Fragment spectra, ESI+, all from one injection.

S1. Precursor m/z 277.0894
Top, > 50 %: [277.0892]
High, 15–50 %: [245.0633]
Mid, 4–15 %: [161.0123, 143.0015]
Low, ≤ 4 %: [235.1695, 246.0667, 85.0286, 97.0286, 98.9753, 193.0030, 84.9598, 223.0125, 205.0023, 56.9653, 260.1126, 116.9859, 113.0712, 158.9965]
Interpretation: Likely formula C9H18O8 ([M+Na]+, ion C9H18NaO8+). It comes off at 21 s.
Fragment ions: 85.0286 = C4H5O2+ (C5H13NaO6 lost); 97.0286 = C5H5O2+ (C4H13NaO6 lost); 245.0633 = C8H14NaO7+ (CH4O lost); 277.0892 = C9H18NaO8+ (precursor)

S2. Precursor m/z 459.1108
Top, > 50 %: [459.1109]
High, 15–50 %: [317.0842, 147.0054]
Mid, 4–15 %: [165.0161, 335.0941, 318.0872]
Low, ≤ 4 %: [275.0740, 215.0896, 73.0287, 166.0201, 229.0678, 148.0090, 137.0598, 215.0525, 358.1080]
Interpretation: Likely formula C17H24O13 ([M+Na]+, ion C17H24NaO13+). It comes off at 24 s.
Fragment ions: 147.0054 = C6H4NaO3+; 165.0161 = C6H6NaO4+; 215.0896 = C8H16NaO5+; 275.0740 = C9H16NaO8+ (C8H8O5 lost); 317.0842 = C11H18NaO9+ (C6H6O4 lost); 335.0941 = C11H20NaO10+ (C6H4O3 lost); 459.1109 = C17H24NaO13+ (precursor)

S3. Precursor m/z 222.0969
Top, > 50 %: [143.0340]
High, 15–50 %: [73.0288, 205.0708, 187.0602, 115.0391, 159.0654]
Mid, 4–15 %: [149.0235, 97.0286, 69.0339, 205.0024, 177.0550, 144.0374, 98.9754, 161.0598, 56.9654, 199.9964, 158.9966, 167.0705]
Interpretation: Likely formula C8H12O6 ([M+NH4]+, ion C8H16NO6+). It comes off at 26 s.
Fragment ions: 69.0339 = C4H5O+ (C4H11NO5 lost); 73.0288 = C3H5O2+ (C5H11NO4 lost); 97.0286 = C5H5O2+ (C3H11NO4 lost); 115.0391 = C5H7O3+ (C3H9NO3 lost); 143.0340 = C6H7O4+ (C2H9NO2 lost); 159.0654 = C7H11O4+ (CH5NO2 lost); 187.0602 = C8H11O5+ (H2O + NH3 lost); 205.0708 = C8H13O6+ (NH3 lost)

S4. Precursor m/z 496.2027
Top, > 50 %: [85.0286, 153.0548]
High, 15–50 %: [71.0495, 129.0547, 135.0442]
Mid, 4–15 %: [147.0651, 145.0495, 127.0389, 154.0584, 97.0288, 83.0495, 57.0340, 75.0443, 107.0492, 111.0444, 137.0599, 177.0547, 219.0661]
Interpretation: Likely formula C20H30O13 ([M+NH4]+, ion C20H34NO13+). It comes off at 27 s.
Fragment ions: 57.0340 = C3H5O+; 71.0495 = C4H7O+; 75.0443 = C3H7O2+; 83.0495 = C5H7O+; 85.0286 = C4H5O2+; 97.0288 = C5H5O2+; 107.0492 = C7H7O+; 111.0444 = C6H7O2+; 127.0389 = C6H7O3+; 129.0547 = C6H9O3+; 135.0442 = C8H7O2+; 137.0599 = C8H9O2+; 145.0495 = C6H9O4+; 147.0651 = C6H11O4+; 153.0548 = C8H9O3+; 177.0547 = C10H9O3+; 219.0661 = C12H11O4+

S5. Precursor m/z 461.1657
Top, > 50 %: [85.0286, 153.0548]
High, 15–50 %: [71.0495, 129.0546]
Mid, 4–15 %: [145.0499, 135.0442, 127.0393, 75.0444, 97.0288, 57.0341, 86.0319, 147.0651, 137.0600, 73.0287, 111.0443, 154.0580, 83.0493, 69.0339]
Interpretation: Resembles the [M+H]+ spectrum of Verbasoside (CC1OC(OC2C(O)C(CO)OC(OCCc3ccc(O)c(O)c3)C2O)C(O)C(O)C1O, m/z 463.1810); the precursor differs by -H2. Likely C20H28O12, observed as [M+H]+. The scaffold is a hypothesis. It comes off at 28 s.
Fragment ions: 57.0341 = C3H5O+; 69.0339 = C4H5O+; 71.0495 = C4H7O+; 73.0287 = C3H5O2+; 75.0444 = C3H7O2+; 83.0493 = C5H7O+; 85.0286 = C4H5O2+; 97.0288 = C5H5O2+; 111.0443 = C6H7O2+; 127.0393 = C6H7O3+; 129.0546 = C6H9O3+; 135.0442 = C8H7O2+; 137.0600 = C8H9O2+; 153.0548 = C8H9O3+

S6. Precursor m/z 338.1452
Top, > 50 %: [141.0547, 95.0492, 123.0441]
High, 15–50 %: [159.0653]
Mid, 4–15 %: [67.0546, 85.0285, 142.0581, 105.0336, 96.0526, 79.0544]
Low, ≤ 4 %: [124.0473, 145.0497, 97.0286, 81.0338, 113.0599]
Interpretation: Likely formula C13H20O9 ([M+NH4]+, ion C13H24NO9+). It comes off at 30 s.
Fragment ions: 67.0546 = C5H7+; 79.0544 = C6H7+; 85.0285 = C4H5O2+; 95.0492 = C6H7O+; 105.0336 = C7H5O+; 123.0441 = C7H7O2+; 141.0547 = C7H9O3+ (C6H15NO6 lost); 159.0653 = C7H11O4+ (C6H13NO5 lost)

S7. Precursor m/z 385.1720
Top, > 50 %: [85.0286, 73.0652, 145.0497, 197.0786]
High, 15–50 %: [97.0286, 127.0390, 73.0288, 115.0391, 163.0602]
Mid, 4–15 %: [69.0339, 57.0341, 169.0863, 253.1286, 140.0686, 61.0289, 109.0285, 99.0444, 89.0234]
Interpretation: Likely formula C15H28O11 ([M+H]+, ion C15H29O11+). It comes off at 30 s.
Fragment ions: 57.0341 = C3H5O+; 61.0289 = C2H5O2+; 69.0339 = C4H5O+; 73.0288 = C3H5O2+; 73.0652 = C4H9O+; 85.0286 = C4H5O2+; 89.0234 = C3H5O3+; 97.0286 = C5H5O2+; 99.0444 = C5H7O2+; 109.0285 = C6H5O2+; 115.0391 = C5H7O3+; 127.0390 = C6H7O3+; 145.0497 = C6H9O4+; 163.0602 = C6H11O5+; 169.0863 = C9H13O3+; 253.1286 = C10H21O7+ (C5H8O4 lost)

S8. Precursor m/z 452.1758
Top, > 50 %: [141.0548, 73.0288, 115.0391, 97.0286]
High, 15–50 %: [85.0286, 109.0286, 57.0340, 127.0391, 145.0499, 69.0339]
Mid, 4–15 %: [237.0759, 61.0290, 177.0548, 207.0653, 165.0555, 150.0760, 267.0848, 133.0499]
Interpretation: Likely formula C18H26O12 ([M+NH4]+, ion C18H30NO12+). Class: Organooxygen compounds. It comes off at 32 s.
Possible structures for C18H26O12 [M+NH4]+ (probability): COc1cc(OC2OC(COC3OCC(O)C(O)C3O)C(O)C(O)C2O)ccc1O 0.30; Capparoside a, COc1cc(O)ccc1OC1OC(COC2OCC(O)C(O)C2O)C(O)C(O)C1O 0.11; other 0.59
Fragment ions: 57.0340 = C3H5O+; 61.0290 = C2H5O2+; 69.0339 = C4H5O+; 73.0288 = C3H5O2+; 85.0286 = C4H5O2+; 97.0286 = C5H5O2+; 109.0286 = C6H5O2+; 115.0391 = C5H7O3+; 127.0391 = C6H7O3+; 133.0499 = C5H9O4+; 141.0548 = C7H9O3+; 145.0499 = C6H9O4+; 150.0760 = C5H12NO4+; 165.0555 = C9H9O3+; 177.0548 = C10H9O3+; 207.0653 = C11H11O4+; 237.0759 = C12H13O5+

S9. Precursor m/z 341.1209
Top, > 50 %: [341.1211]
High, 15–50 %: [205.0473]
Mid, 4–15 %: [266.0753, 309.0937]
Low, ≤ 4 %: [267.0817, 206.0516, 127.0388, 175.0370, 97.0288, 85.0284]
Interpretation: Likely formula C14H22O8 ([M+Na]+, ion C14H22NaO8+). It comes off at 33 s.
Fragment ions: 205.0473 = C9H10NaO4+ (C5H12O4 lost); 266.0753 = C11H15NaO6+•; 309.0937 = C13H18NaO7+ (CH4O lost); 341.1211 = C14H22NaO8+ (precursor)

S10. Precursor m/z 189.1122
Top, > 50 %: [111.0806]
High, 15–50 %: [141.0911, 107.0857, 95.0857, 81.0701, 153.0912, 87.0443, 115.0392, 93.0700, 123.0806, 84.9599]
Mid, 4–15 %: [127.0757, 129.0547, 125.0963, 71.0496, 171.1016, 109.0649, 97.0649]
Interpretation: Ion formula C9H17O4+; adduct and structure open. It comes off at 34 s.
Fragment ions: 71.0496 = C4H7O+ (C5H10O3 lost); 81.0701 = C6H9+ (C3H8O4 lost); 87.0443 = C4H7O2+ (C5H10O2 lost); 93.0700 = C7H9+ (C2H8O4 lost); 95.0857 = C7H11+ (C2H6O4 lost); 97.0649 = C6H9O+ (C3H8O3 lost); 107.0857 = C8H11+ (CH6O4 lost); 109.0649 = C7H9O+ (C2H8O3 lost); 111.0806 = C7H11O+ (C2H6O3 lost); 115.0392 = C5H7O3+ (C4H10O lost); 123.0806 = C8H11O+ (CH6O3 lost); 125.0963 = C8H13O+ (CH2O2 + H2O lost); 127.0757 = C7H11O2+ (C2H6O2 lost); 129.0547 = C6H9O3+ (C3H8O lost); 141.0911 = C8H13O2+ (CH4O2 lost); 153.0912 = C9H13O2+ (2 H2O lost); 171.1016 = C9H15O3+ (H2O lost)

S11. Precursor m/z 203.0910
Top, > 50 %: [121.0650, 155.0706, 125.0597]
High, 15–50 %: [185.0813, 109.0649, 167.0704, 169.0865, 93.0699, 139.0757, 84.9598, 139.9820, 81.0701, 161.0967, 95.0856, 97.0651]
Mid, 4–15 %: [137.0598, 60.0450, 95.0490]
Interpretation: Likely formula C9H14O5 ([M+H]+, ion C9H15O5+). It comes off at 35 s.
Fragment ions: 81.0701 = C6H9+ (C3H6O5 lost); 93.0699 = C7H9+ (C2H6O5 lost); 95.0490 = C6H7O+ (C3H8O4 lost); 95.0856 = C7H11+ (C2H4O5 lost); 97.0651 = C6H9O+ (C3H6O4 lost); 109.0649 = C7H9O+ (C2H6O4 lost); 121.0650 = C8H9O+ (CH6O4 lost); 125.0597 = C7H9O2+ (C2H6O3 lost); 137.0598 = C8H9O2+ (CH6O3 lost); 139.0757 = C8H11O2+ (CH2O2 + H2O lost); 155.0706 = C8H11O3+ (CH4O2 lost); 167.0704 = C9H11O3+ (2 H2O lost); 185.0813 = C9H13O4+ (H2O lost)

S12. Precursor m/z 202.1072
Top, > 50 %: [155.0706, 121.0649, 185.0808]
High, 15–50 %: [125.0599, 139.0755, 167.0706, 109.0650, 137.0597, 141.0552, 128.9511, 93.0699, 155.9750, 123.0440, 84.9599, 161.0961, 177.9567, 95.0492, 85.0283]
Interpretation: Likely formula C9H12O4 ([M+NH4]+, ion C9H16NO4+). It comes off at 39 s.
Fragment ions: 85.0283 = C4H5O2+ (C5H11NO2 lost); 93.0699 = C7H9+ (C2H7NO4 lost); 95.0492 = C6H7O+ (C3H9NO3 lost); 109.0650 = C7H9O+ (C2H7NO3 lost); 121.0649 = C8H9O+ (CH7NO3 lost); 123.0440 = C7H7O2+ (C2H9NO2 lost); 125.0599 = C7H9O2+ (C2H7NO2 lost); 137.0597 = C8H9O2+ (CH7NO2 lost); 139.0755 = C8H11O2+ (CH5NO2 lost); 141.0552 = C7H9O3+ (C2H7NO lost); 155.0706 = C8H11O3+ (CH5NO lost); 167.0706 = C9H11O3+ (H2O + NH3 lost); 185.0808 = C9H13O4+ (NH3 lost)

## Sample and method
Instrument: Q Exactive
Run type: medium control
Material: bedding
Project: ONR RatStudy
Tags: Sleep Deprivation
